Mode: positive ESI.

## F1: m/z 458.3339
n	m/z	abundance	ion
1	70.0655	263	C4H8N+
2	72.0811	401	C4H10N+
3	84.0809	688	C5H10N+
4	86.0966	323	C5H12N+
5	120.0808	98
6	129.1022	999
7	136.0757	153	C8H10NO+
8	183.1493	220	C10H19N2O+
9	229.1545	106	C11H21N2O3+
10	458.3339	209	precursor
-> Likely formula C22H43N5O5 ([M+H]+, ion C22H44N5O5+). Estimated probability 0.98. Retention time: 104 s.
Structure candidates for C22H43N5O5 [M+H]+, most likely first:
- CC(C)CC(NC(=O)C(NC(=O)C(NC(=O)C(N)CCCCN)C(C)C)C(C)C)C(=O)O (in silico), p=0.06
- CCC(C)C(NC(=O)C(NC(=O)C(NC(=O)C(N)CCCCN)C(C)C)C(C)C)C(=O)O (in silico), p=0.05
- other, p=0.89

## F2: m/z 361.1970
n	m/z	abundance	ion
1	86.0965	999	C5H12N+
2	116.0706	128	C5H10NO2+
3	164.1071	139	C10H14NO+
4	199.1805	314	C11H23N2O+
5	200.1279	699	C10H18NO3+
6	218.1388	102	C10H20NO4+
7	227.1756	115	C12H23N2O2+
8	307.1646	288	C16H23N2O4+ loss of 3 H2O
9	325.1756	221	C16H25N2O5+ loss of 2 H2O
10	343.1866	144	C16H27N2O6+ loss of H2O
-> Likely formula C16H28N2O7 ([M+H]+, ion C16H29N2O7+). Likely class: Carboxylic acids and derivatives. Estimated probability 0.90. Retention time: 81 s.

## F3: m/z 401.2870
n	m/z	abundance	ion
1	70.0655	999	C4H8N+
2	72.0811	554	C4H10N+
3	84.0809	339	C5H10N+
4	86.0966	967	C5H12N+
5	110.0714	226	C5H8N3+
6	129.1023	234
7	172.0717	179	C6H10N3O3+
8	225.1713	209	C11H21N4O+
9	229.1547	206	C11H21N2O3+
10	401.2872	670	precursor
-> isoleucylleucylarginine, CCC(C)C(N)C(=O)NC(CC(C)C)C(=O)NC(CCCN=C(N)N)C(=O)O or a close isomer (C18H36N6O4, [M+H]+). Likely class: Polypeptides. Estimated probability 0.92. Retention time: 101 s.

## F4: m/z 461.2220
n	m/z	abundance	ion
1	70.0654	227	C4H8N+
2	72.0811	790	C4H10N+
3	84.0445	278	C4H6NO+
4	86.0966	999	C5H12N+
5	102.0550	364	C4H8NO2+
6	132.1019	252	C6H14NO2+
7	173.0922	409	C7H13N2O3+
8	197.1285	330	C10H17N2O2+
9	201.0869	392	C8H13N2O4+
10	243.1339	402	C11H19N2O4+
-> Likely formula C19H32N4O9 ([M+H]+, ion C19H33N4O9+). Likely class: Polypeptides. Estimated probability 0.94. Retention time: 84 s.

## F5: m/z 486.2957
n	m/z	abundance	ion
1	70.0655	999	C4H8N+
2	72.0811	476	C4H10N+
3	84.0810	225	C5H10N+
4	86.0966	998	C5H12N+
5	110.0714	180	C5H8N3+
6	120.0809	297
7	129.1023	213
8	173.1287	222	C8H17N2O2+
9	215.1395	753	C10H19N2O3+
10	229.1550	191	C11H21N2O3+
-> Likely formula C22H39N5O7 ([M+H]+, ion C22H40N5O7+). Likely class: Polypeptides. Estimated probability 0.94. Retention time: 125 s.

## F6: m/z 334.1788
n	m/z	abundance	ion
1	70.0655	266	C4H8N+
2	72.0811	103	C4H10N+
3	84.0809	97	C5H10N+
4	86.0966	999	C5H12N+
5	104.0529	112	C4H10NS+
6	120.0808	107
7	150.0584	244	C5H12NO2S+
8	157.1337	788	C8H17N2O+
9	185.1285	243	C9H17N2O2+
10	187.1078	76	C8H15N2O3+
-> Likely formula C14H27N3O4S ([M+H]+, ion C14H28N3O4S+). Estimated probability 0.98. Retention time: 109 s.
Structure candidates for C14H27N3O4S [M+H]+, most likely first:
- Ala-Ile-Met, CCC(C)C(NC(=O)C(C)N)C(=O)NC(CCSC)C(=O)O, p=0.30
- Ala-Leu-Met, CSCCC(NC(=O)C(CC(C)C)NC(=O)C(C)N)C(=O)O, p=0.08
- other, p=0.62

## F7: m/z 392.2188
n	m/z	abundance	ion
1	70.0655	999	C4H8N+
2	72.0811	356	C4H10N+
3	84.0809	112	C5H10N+
4	86.0965	561	C5H12N+
5	104.0529	279
6	120.0808	192
7	149.0234	299	C8H5O3+
8	183.1493	132	C10H19N2O+
9	211.1440	98	C11H19N2O2+
10	279.1335	462	C14H19N2O4+
-> Likely formula C20H29N3O5 ([M+H]+, ion C20H30N3O5+). Estimated probability 0.94. Retention time: 120 s.
Structure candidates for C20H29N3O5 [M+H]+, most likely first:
- Leu-Pro-Tyr, CC(C)CC(N)C(=O)N1CCCC1C(=O)NC(Cc1ccc(O)cc1)C(=O)O, p=0.06
- Ile-Pro-Tyr, CCC(C)C(N)C(=O)N1CCCC1C(=O)NC(Cc1ccc(O)cc1)C(=O)O, p=0.03
- Leu-Tyr-Pro, CC(C)CC(N)C(=O)NC(Cc1ccc(O)cc1)C(=O)N1CCCC1C(=O)O, p=0.03
- other, p=0.88

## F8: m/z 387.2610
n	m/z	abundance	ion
1	70.0655	188	C4H8N+
2	72.0811	190	C4H10N+
3	84.0810	82	C5H10N+
4	86.0966	999	C5H12N+
5	120.0808	76
6	132.1020	187	C6H14NO2+
7	157.1338	446	C8H17N2O+
8	185.1286	237	C9H17N2O2+
9	203.1393	214	C9H19N2O3+
10	256.1655	70	C12H22N3O3+
-> Likely formula C18H34N4O5 ([M+H]+, ion C18H35N4O5+). Estimated probability 0.90. Retention time: 141 s.
Structure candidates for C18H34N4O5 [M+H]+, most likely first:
- CCC(C)C(N)C(=O)NC(C)C(=O)NC(C)C(=O)NC(C(=O)O)C(C)CC, p=0.09
- CCC(C)C(NC(=O)C(NC(=O)C(C)NC(=O)C(C)N)C(C)CC)C(=O)O, p=0.06
- CCC(C)C(NC(=O)C(C)NC(=O)C(C)NC(=O)C(N)CC(C)C)C(=O)O (in silico), p=0.03
- other, p=0.82

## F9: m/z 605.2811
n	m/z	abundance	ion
1	70.0656	233	C4H8N+
2	72.0811	243	C4H10N+
3	84.0446	241	C4H6NO+
4	86.0966	650	C5H12N+
5	90.0550	250	C3H8NO2+
6	102.0550	314	C4H8NO2+
7	110.0714	361	C5H8N3+
8	147.0766	291	C5H11N2O3+
9	173.1287	999	C8H17N2O2+
10	201.1235	437	C9H17N2O3+
-> Likely formula C24H40N6O12 ([M+H]+, ion C24H41N6O12+). Estimated probability 0.98. Retention time: 65 s.

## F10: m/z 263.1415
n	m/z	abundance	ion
1	56.0500	390	C3H6N+
2	61.0111	99	C2H5S+
3	70.0654	51	C4H8N+
4	86.0965	106	C5H12N+
5	104.0529	999	C4H10NS+
6	116.0706	98	C5H10NO2+
7	120.0808	81
8	132.1019	54	C6H14NO2+
9	215.1393	71	C10H19N2O3+ loss of CH4S
10	263.1417	76	precursor
-> Ion formula C11H23N2O3S+; adduct and structure open. Estimated probability 1.00. Retention time: 94 s.

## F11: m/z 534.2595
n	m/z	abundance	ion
1	70.0655	378	C4H8N+
2	72.0811	773	C4H10N+
3	86.0966	999	C5H12N+
4	150.0585	314	C5H12NO2S+
5	187.1078	246	C8H15N2O3+
6	201.1235	916	C9H17N2O3+
7	207.0800	211
8	215.1031	155	C9H15N2O4+
9	229.1186	524	C10H17N2O4+
10	306.1476	154
-> Likely formula C22H39N5O8S ([M+H]+, ion C22H40N5O8S+). Likely class: Polypeptides. Estimated probability 1.00. Retention time: 140 s.

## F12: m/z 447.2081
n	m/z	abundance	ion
1	70.0655	324	C4H8N+
2	72.0811	763	C4H10N+
3	84.0445	271	C4H6NO+
4	86.0966	999	C5H12N+
5	102.0550	391	C4H8NO2+
6	132.1019	325	C6H14NO2+
7	173.0921	208	C7H13N2O3+
8	201.0871	256	C8H13N2O4+
9	201.1234	275	C9H17N2O3+
10	243.1337	212	C11H19N2O4+
-> Likely formula C18H30N4O9 ([M+H]+, ion C18H31N4O9+). Likely class: Polypeptides. Estimated probability 0.93. Retention time: 72 s.

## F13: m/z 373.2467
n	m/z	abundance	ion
1	70.0655	282	C4H8N+
2	72.0811	999	C4H10N+
3	84.0809	166	C5H10N+
4	86.0966	624	C5H12N+
5	129.1023	238
6	143.1179	113	C7H15N2O+
7	171.1130	151	C8H15N2O2+
8	171.1493	485	C9H19N2O+
9	199.1441	222	C10H19N2O2+
10	203.1392	112	C9H19N2O3+
-> Likely formula C17H32N4O5 ([M+H]+, ion C17H33N4O5+). Estimated probability 0.91. Retention time: 103 s.

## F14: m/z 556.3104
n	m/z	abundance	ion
1	70.0654	673	C4H8N+
2	72.0811	195	C4H10N+
3	86.0965	176	C5H12N+
4	200.1393	559	C9H18N3O2+
5	213.0872	109
6	213.1231	92	C10H17N2O3+
7	228.1343	317	C10H18N3O3+
8	230.1136	999	C9H16N3O4+
9	231.1169	100
10	327.2025	123
-> Likely formula C24H41N7O8 ([M+H]+, ion C24H42N7O8+). Estimated probability 0.96. Retention time: 108 s.
Structure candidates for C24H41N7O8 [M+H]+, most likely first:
- CCC(C)C(NC(=O)C(N)CC(N)=O)C(=O)NC(C(=O)N1CCCC1C(=O)NC(CC(N)=O)C(=O)O)C(C)C (in silico), p=0.12
- CC(C)CC(NC(=O)C(N)CC(N)=O)C(=O)NC(C(=O)N1CCCC1C(=O)NC(CC(N)=O)C(=O)O)C(C)C (in silico), p=0.03
- other, p=0.85

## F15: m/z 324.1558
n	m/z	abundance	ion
1	70.0654	206	C4H8N+
2	72.0811	285	C4H10N+
3	84.0809	496	C5H10N+
4	86.0965	438	C5H12N+
5	120.0808	999
6	130.0863	320	C6H12NO2+
7	140.0342	169	C6H6NO3+
8	154.0499	256	C7H8NO3+
9	177.1023	480	C10H13N2O+
10	207.1129	747	C11H15N2O2+
-> Likely formula C15H21N3O5 ([M+H]+, ion C15H22N3O5+). Estimated probability 0.91. Retention time: 59 s.
Structure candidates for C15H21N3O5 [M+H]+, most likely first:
- Gly-Phe-Thr, CC(O)C(NC(=O)C(Cc1ccccc1)NC(=O)CN)C(=O)O, p=0.23
- other, p=0.77

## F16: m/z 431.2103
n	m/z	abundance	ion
1	70.0655	999	C4H8N+
2	72.0811	154	C4H10N+
3	84.0809	78	C5H10N+
4	86.0966	314	C5H12N+
5	129.1023	65
6	136.0757	84	C8H10NO+
7	157.0609	73	C6H9N2O3+
8	223.1078	119	C11H15N2O3+
9	229.1548	906	C11H21N2O3+
10	230.1582	127
-> Likely formula C18H30N4O8 ([M+H]+, ion C18H31N4O8+). Estimated probability 0.99. Retention time: 96 s.

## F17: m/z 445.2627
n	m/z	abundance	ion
1	70.0655	216	C4H8N+
2	72.0811	520	C4H10N+
3	86.0966	999	C5H12N+
4	120.0809	128
5	132.1020	126	C6H14NO2+
6	173.0922	109	C7H13N2O3+
7	187.1078	193	C8H15N2O3+
8	201.0871	162	C8H13N2O4+
9	215.1031	143	C9H15N2O4+
10	245.1861	107	C12H25N2O3+
-> Likely formula C20H36N4O7 ([M+H]+, ion C20H37N4O7+). Estimated probability 0.97. Retention time: 139 s.

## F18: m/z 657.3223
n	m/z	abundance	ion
1	70.0655	999	C4H8N+
2	72.0811	190	C4H10N+
3	84.0445	163	C4H6NO+
4	84.0809	145	C5H10N+
5	86.0966	404	C5H12N+
6	101.0710	256	C4H9N2O+
7	115.0867	181	C5H11N2O+
8	129.1023	124
9	224.1031	187	C10H14N3O3+
10	226.1189	250	C10H16N3O3+
-> Likely formula C27H44N8O11 ([M+H]+, ion C27H45N8O11+). Likely class: Polypeptides. Estimated probability 0.90. Retention time: 101 s.

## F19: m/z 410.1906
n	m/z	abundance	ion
1	72.0811	922	C4H10N+
2	84.0446	185	C4H6NO+
3	86.0966	574	C5H12N+
4	120.0809	586
5	136.0758	999	C8H10NO+
6	165.0547	310	C9H9O3+
7	182.0814	668	C9H12NO3+
8	183.1129	506	C9H15N2O2+
9	201.1234	527	C9H17N2O3+
10	249.1600	235	C14H21N2O2+
-> Ion formula C19H28N3O7+; adduct and structure open. Likely class: Polypeptides. Estimated probability 1.00. Retention time: 69 s.

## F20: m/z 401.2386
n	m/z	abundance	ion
1	70.0655	999	C4H8N+
2	72.0811	317	C4H10N+
3	84.0809	115	C5H10N+
4	86.0965	350	C5H12N+
5	110.0713	78	C5H8N3+
6	129.1022	110
7	157.1336	101	C8H17N2O+
8	187.1076	79	C8H15N2O3+
9	217.1185	597	C9H17N2O4+
10	229.1548	305	C11H21N2O3+
-> Likely formula C18H32N4O6 ([M+H]+, ion C18H33N4O6+). Estimated probability 0.94. Retention time: 91 s.

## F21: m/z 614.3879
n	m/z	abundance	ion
1	70.0655	999	C4H8N+
2	72.0811	470	C4H10N+
3	84.0809	439	C5H10N+
4	86.0966	757	C5H12N+
5	127.0867	383	C6H11N2O+
6	129.1023	452
7	244.1656	486	C11H22N3O3+
8	272.1721	542	C11H22N5O3+
9	301.1866	438	C13H25N4O4+
10	614.3879	446	precursor
-> Likely formula C28H51N7O8 ([M+H]+, ion C28H52N7O8+). Estimated probability 0.96. Retention time: 93 s.
Structure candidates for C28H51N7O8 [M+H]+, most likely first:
- CC(C)CC(NC(=O)C(NC(=O)C(N)C(C)C)C(C)O)C(=O)NCC(=O)N1CCCC1C(=O)NC(CCCCN)C(=O)O (in silico), p=0.14
- other, p=0.86

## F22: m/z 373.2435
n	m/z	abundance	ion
1	70.0655	73	C4H8N+
2	72.0811	133	C4H10N+
3	86.0966	999	C5H12N+
4	132.1020	121	C6H14NO2+
5	143.1180	95	C7H15N2O+
6	157.1337	210	C8H17N2O+
7	185.1285	93	C9H17N2O2+
8	215.1394	78	C10H19N2O3+
9	243.1338	113	C11H19N2O4+
10	245.1861	81	C12H25N2O3+
-> Likely formula C17H32N4O5 ([M+H]+, ion C17H33N4O5+). Likely class: Polypeptides. Estimated probability 0.97. Retention time: 143 s.

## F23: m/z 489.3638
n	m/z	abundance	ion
1	70.0655	107	C4H8N+
2	72.0811	127	C4H10N+
3	84.0809	52	C5H10N+
4	86.0965	999	C5H12N+
5	87.0998	47
6	129.1022	42
7	132.1019	64	C6H14NO2+
8	199.1804	61	C11H23N2O+
9	245.1859	421	C12H25N2O3+
10	246.1893	55
-> Ion formula C24H49N4O6+; adduct and structure open. Likely class: Carboxylic acids and derivatives. Estimated probability 0.98. Retention time: 103 s.
Structure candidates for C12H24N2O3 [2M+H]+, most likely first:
- H-Leu-Ile-OH, CCC(C)C(NC(=O)C(N)CC(C)C)C(=O)O, p=0.27
- Leucylleucine, CC(C)CC(N)C(=O)NC(CC(C)C)C(=O)O, p=0.13
- Isoleucylisoleucine, CCC(C)C(N)C(=O)NC(C(=O)O)C(C)CC, p=0.11
- H-Ile-Leu-OH, CCC(C)C(N)C(=O)NC(CC(C)C)C(=O)O, p=0.09
- other, p=0.40

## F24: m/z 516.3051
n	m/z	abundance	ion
1	70.0655	397	C4H8N+
2	72.0811	667	C4H10N+
3	84.0810	133	C5H10N+
4	86.0966	999	C5H12N+
5	120.0808	154
6	129.1023	238
7	143.1181	178	C7H15N2O+
8	157.0974	122	C7H13N2O2+
9	187.1079	136	C8H15N2O3+
10	286.1391	117	C12H20N3O5+
-> Likely formula C23H41N5O8 ([M+H]+, ion C23H42N5O8+). Estimated probability 0.90. Retention time: 142 s.

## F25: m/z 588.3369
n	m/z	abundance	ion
1	70.0655	97	C4H8N+
2	86.0966	999	C5H12N+
3	130.0500	238	C5H8NO3+
4	136.0619	92	C5H6N5+
5	147.0765	716	C5H11N2O3+
6	198.0873	170	C8H12N3O3+
7	199.1805	441	C11H23N2O+
8	201.0868	96	C8H13N2O4+
9	218.1138	261
10	227.1756	169	C12H23N2O2+
-> Likely formula C25H45N7O9 ([M+H]+, ion C25H46N7O9+). Likely class: Polypeptides. Estimated probability 0.92. Retention time: 88 s.

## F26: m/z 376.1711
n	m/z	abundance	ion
1	70.0655	222	C4H8N+
2	72.0811	999	C4H10N+
3	84.0445	284	C4H6NO+
4	86.0966	673	C5H12N+
5	88.0394	203	C3H6NO2+
6	102.0550	293	C4H8NO2+
7	132.1020	344	C6H14NO2+
8	181.0609	396	C8H9N2O3+
9	217.0821	830	C8H13N2O5+
10	245.0765	437	C9H13N2O6+
-> Likely formula C15H25N3O8 ([M+H]+, ion C15H26N3O8+). Estimated probability 0.92. Retention time: 66 s.

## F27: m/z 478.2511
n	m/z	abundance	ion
1	72.0811	400	C4H10N+
2	74.0603	999	C3H8NO+
3	84.0445	567	C4H6NO+
4	86.0966	605	C5H12N+
5	157.0973	326	C7H13N2O2+
6	185.0921	665	C8H13N2O3+
7	203.1028	337	C8H15N2O4+
8	210.0878	326	C9H12N3O3+
9	233.1496	666	C10H21N2O4+
10	329.1456	548	C13H21N4O6+
-> Likely formula C19H35N5O9 ([M+H]+, ion C19H36N5O9+). Likely class: Carboxylic acids and derivatives. Estimated probability 0.94. Retention time: 65 s.

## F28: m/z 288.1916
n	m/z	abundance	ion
1	72.0811	391	C4H10N+
2	86.0965	288	C5H12N+
3	129.1022	999
4	130.1060	66
5	132.1019	158	C6H14NO2+
6	143.1179	73	C7H15N2O+
7	157.0973	259
8	158.1011	21
9	171.1128	22
10	189.1233	32	C8H17N2O3+ loss of C5H9NO
-> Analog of ValylIsoleucine (CCC(C)C(NC(=O)C(N)C(C)C)C(=O)O); mass difference +57.0215, +C2H3NO. That gives C13H25N3O4 ([M+H]+). The link is tentative. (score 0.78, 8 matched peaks). Retention time: 107 s.

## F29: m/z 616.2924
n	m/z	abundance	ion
1	70.0655	845	C4H8N+
2	72.0811	208	C4H10N+
3	86.0966	569	C5H12N+
4	171.1492	122	C9H19N2O+
5	172.0717	297	C6H10N3O3+
6	187.1077	185	C8H15N2O3+
7	215.1392	114	C10H19N2O3+
8	217.1185	999
9	270.0713	99	C10H12N3O6+
10	287.0982	478
-> Likely formula C25H41N7O11 ([M+H]+, ion C25H42N7O11+). Estimated probability 0.95. Retention time: 102 s.

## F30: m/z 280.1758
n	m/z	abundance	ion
1	70.0655	264	C4H8N+
2	72.0811	380	C4H10N+
3	84.0445	111	C4H6NO+
4	84.0809	477	C5H10N+
5	86.0966	999	C5H12N+
6	110.0714	86
7	120.0808	107
8	129.1022	278
9	130.0863	151	C6H12NO2+
10	147.1129	162
-> Ion formula C12H26NO6+; adduct and structure open. This ion alone may not settle the call. Estimated probability 0.91. Retention time: 93 s.

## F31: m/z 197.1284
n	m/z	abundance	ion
1	68.0498	31
2	84.0809	318	C5H10N+
3	130.0863	146	C6H12NO2+ loss of C4H5N
4	134.0965	999	C9H12N+ loss of CH5NO2
5	135.1000	101
6	137.0598	40	C8H9O2+ loss of C2H8N2
7	184.0605	24
8	197.1284	258	precursor
-> Ion formula C10H17N2O2+; adduct and structure open. Likely class: Carboxylic acids and derivatives. Estimated probability 1.00. Retention time: 86 s.

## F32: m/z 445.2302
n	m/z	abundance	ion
1	70.0655	999	C4H8N+
2	72.0811	334	C4H10N+
3	84.0809	96	C5H10N+
4	86.0966	360	C5H12N+
5	101.0710	153	C4H9N2O+
6	129.1022	146
7	201.1234	235	C9H17N2O3+
8	217.1185	958	C9H17N2O4+
9	218.1220	96
10	229.1547	160	C11H21N2O3+
-> Likely formula C19H32N4O8 ([M+H]+, ion C19H33N4O8+). Estimated probability 0.94. Retention time: 95 s.

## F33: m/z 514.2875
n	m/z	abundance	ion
1	70.0655	999	C4H8N+
2	72.0811	195	C4H10N+
3	74.0604	117	C3H8NO+
4	86.0966	133	C5H12N+
5	169.1336	205	C9H17N2O+
6	197.1285	187	C10H17N2O2+
7	199.1075	176	C9H15N2O3+
8	217.1185	779	C9H17N2O4+
9	298.1757	126	C14H24N3O4+
10	514.2896	143	precursor
-> Likely formula C23H39N5O8 ([M+H]+, ion C23H40N5O8+). Likely class: Peptidomimetics. Estimated probability 0.97. Retention time: 70 s.
Structure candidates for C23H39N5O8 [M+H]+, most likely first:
- CC(C)C(N)C(=O)N1CCCC1C(=O)NC(C(=O)N1CCCC1C(=O)NC(C(=O)O)C(C)O)C(C)O (in silico), p=0.19
- other, p=0.81

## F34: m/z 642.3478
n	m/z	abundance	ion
1	70.0655	852	C4H8N+
2	72.0811	218	C4H10N+
3	84.0809	253	C5H10N+
4	86.0965	999	C5H12N+
5	127.0867	183	C6H11N2O+
6	129.1022	196
7	147.0764	307	C5H11N2O3+
8	155.0815	195	C7H11N2O2+
9	244.1292	798	C10H18N3O4+
10	301.1498	186
-> Likely formula C28H47N7O10 ([M+H]+, ion C28H48N7O10+). Likely class: Polypeptides. Estimated probability 0.99. Retention time: 110 s.

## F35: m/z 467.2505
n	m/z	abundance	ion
1	70.0655	368	C4H8N+
2	72.0811	424	C4H10N+
3	74.0604	512	C3H8NO+
4	86.0966	636	C5H12N+
5	101.0710	145	C4H9N2O+
6	120.0808	331
7	166.0865	412	C9H12NO2+
8	173.1287	999	C8H17N2O2+
9	201.1234	360	C9H17N2O3+
10	267.1339	619	C13H19N2O4+
-> Likely formula C22H34N4O7 ([M+H]+, ion C22H35N4O7+). Likely class: Polypeptides. Estimated probability 0.93. Retention time: 133 s.

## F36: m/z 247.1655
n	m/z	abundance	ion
1	72.0811	184	C4H10N+
2	74.0603	438	C3H8NO+
3	84.0810	218	C5H10N+
4	86.0965	999	C5H12N+
5	87.0998	141
6	120.0808	242
7	146.1176	781	C7H16NO2+
8	187.1440	194	C9H19N2O2+ loss of C2H4O2
9	202.0864	170
10	247.1654	135	precursor
-> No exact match. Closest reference: Threonylleucine, CC(C)CC(NC(=O)C(N)C(C)O)C(=O)O ([M+H]+ 233.1496), shifted by +14.0157 (+CH2). That gives C11H22N2O4 ([M+H]+). Suggests one more CH2 (methylated form or homolog). The formula is firmer than the structure. Retention time: 111 s.

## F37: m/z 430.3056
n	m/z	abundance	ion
1	70.0655	430	C4H8N+
2	72.0811	255	C4H10N+
3	84.0809	205	C5H10N+
4	86.0966	999	C5H12N+
5	129.1022	214
6	147.1129	256	C6H15N2O2+
7	185.1649	206	C10H21N2O+
8	201.0870	260	C8H13N2O4+
9	245.1134	164	C10H17N2O5+
10	430.3025	248	precursor
-> Likely formula C20H39N5O5 ([M+H]+, ion C20H40N5O5+). Likely class: Polypeptides. Estimated probability 0.95. Retention time: 80 s.

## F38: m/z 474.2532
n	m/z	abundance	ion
1	70.0654	189	C4H8N+
2	72.0811	235	C4H10N+
3	84.0445	84	C4H6NO+
4	86.0965	999	C5H12N+
5	102.0550	89	C4H8NO2+
6	187.1440	117	C9H19N2O2+
7	215.1392	109	C10H19N2O3+
8	217.0820	152	C8H13N2O5+
9	231.1704	106	C11H23N2O3+
10	245.0765	238	C9H13N2O6+
-> Likely formula C20H35N5O8 ([M+H]+, ion C20H36N5O8+). Estimated probability 0.96. Retention time: 110 s.

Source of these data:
Organism: Mus musculus
Mass spectrometer: Q Exactive
Strain: C57BL/6N
Material: feces
Method: C18 UHPLC, Q Exactive, positive mode
Data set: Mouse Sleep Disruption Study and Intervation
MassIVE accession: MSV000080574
